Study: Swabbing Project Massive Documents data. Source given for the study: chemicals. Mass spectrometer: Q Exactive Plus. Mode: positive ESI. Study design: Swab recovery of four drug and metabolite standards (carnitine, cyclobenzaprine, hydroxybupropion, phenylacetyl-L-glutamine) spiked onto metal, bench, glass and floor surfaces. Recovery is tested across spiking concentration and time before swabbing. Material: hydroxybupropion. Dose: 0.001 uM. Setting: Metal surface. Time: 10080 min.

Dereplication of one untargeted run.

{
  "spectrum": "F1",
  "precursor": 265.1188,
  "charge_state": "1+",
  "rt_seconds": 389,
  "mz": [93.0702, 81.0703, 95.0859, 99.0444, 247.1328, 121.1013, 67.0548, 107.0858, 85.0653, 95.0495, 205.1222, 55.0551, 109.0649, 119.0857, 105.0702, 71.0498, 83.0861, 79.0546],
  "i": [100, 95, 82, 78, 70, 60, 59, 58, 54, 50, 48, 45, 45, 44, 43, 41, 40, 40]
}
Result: Ion formula C13H17N2O4+; adduct and structure open.

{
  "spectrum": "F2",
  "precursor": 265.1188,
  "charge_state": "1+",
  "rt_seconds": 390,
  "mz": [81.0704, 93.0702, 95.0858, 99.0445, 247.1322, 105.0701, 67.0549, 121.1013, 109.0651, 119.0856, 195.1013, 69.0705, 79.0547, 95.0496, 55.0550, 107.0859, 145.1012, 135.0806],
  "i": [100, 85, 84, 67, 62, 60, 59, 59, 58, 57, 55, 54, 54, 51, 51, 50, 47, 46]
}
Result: Ion formula C13H17N2O4+; adduct and structure open.

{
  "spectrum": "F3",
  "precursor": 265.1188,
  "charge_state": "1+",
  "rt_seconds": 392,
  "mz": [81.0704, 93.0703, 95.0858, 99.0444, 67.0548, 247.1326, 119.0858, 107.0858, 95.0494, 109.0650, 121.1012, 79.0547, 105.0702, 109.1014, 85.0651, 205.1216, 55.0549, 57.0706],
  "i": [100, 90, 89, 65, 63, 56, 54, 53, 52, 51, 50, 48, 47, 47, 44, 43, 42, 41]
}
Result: Main product ions: 119.0858 C9H11+, 99.0444 C5H7O2+, 95.0858 C7H11+, 93.0703 C7H9+, 81.0704 C6H9+, 67.0548 C5H7+. Ion formula C13H17N2O4+; adduct and structure open.

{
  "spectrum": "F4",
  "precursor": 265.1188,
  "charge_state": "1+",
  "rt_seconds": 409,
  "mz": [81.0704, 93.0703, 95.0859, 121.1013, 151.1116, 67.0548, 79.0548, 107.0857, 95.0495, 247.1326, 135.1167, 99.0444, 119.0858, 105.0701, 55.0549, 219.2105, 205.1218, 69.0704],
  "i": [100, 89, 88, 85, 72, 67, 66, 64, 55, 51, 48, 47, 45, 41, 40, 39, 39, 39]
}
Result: Ion formula C13H17N2O4+; adduct and structure open.

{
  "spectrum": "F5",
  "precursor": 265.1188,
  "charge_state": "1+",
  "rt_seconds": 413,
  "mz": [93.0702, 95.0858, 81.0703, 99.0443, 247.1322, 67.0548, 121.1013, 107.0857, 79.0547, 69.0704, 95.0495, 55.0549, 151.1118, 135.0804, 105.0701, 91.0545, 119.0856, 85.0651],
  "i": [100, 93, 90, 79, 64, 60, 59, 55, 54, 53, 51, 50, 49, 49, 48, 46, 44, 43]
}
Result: Peaks explained: 99.0443 C5H7O2+, 95.0858 C7H11+, 93.0702 C7H9+, 81.0703 C6H9+. Ion formula C13H17N2O4+; adduct and structure open.

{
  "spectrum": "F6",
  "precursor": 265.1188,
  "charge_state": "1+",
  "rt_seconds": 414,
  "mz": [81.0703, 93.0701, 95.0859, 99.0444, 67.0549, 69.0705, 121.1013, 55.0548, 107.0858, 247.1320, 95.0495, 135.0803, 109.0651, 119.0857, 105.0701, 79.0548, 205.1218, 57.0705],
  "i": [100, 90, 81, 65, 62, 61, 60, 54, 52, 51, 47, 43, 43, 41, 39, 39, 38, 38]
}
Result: Fragment formulas: 99.0444 C5H7O2+, 95.0859 C7H11+, 93.0701 C7H9+, 81.0703 C6H9+, 69.0705 C5H9+, 67.0549 C5H7+. Ion formula C13H17N2O4+; adduct and structure open.

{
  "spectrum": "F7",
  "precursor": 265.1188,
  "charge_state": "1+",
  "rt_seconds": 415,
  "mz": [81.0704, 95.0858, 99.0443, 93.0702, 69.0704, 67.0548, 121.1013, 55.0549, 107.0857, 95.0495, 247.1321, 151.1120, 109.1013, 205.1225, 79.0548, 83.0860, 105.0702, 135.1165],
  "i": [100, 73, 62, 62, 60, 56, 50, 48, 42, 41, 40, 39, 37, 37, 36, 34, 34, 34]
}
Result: Ion formula C13H17N2O4+; adduct and structure open.

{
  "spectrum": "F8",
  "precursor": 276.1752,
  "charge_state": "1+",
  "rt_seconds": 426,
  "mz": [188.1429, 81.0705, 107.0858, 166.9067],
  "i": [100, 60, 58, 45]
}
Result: Ion formula C20H22N+; adduct and structure open.
Chance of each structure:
N-([biphenyl]-2-yl)-3-cyclopentylpropanamide, O=C(CCC1CCCC1)Nc1ccccc1-c1ccccc1 as [M+H-H2O]+ (28%)
2-(2,5-dimethylcyclohexa-2,4-dien-1-yl)-N-phenylaniline, CC1=CC=C(C)C(c2ccccc2Nc2ccccc2)C1 as [M+H]+ (7%)
not listed (65%)

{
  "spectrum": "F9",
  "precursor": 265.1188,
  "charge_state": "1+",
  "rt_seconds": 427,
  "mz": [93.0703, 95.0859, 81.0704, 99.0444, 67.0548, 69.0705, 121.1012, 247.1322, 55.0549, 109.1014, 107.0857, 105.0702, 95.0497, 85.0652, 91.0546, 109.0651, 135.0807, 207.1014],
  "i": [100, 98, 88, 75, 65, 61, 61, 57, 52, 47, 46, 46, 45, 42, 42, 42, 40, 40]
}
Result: Ion formula C13H17N2O4+; adduct and structure open.

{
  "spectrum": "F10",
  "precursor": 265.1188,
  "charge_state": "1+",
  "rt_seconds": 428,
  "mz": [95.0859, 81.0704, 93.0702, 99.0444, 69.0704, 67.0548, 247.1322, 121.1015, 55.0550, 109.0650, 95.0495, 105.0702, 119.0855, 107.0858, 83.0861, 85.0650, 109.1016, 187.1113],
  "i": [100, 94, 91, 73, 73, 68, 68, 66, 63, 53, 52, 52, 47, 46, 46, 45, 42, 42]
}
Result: Ion formula C13H17N2O4+; adduct and structure open.

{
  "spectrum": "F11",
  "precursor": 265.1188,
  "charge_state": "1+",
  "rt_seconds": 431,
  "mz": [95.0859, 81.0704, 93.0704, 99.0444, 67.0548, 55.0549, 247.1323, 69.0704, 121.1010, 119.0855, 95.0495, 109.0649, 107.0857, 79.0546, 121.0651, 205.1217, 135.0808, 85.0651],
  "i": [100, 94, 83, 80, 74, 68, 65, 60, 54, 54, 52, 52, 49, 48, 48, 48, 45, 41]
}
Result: Ion formula C13H17N2O4+; adduct and structure open.

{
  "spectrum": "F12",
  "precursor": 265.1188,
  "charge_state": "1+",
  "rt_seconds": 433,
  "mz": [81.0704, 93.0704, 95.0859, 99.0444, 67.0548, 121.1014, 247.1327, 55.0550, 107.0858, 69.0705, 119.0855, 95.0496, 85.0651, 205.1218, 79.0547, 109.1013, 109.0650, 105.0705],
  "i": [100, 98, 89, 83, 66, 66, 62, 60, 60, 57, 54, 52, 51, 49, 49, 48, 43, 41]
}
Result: Ion formula C13H17N2O4+; adduct and structure open.
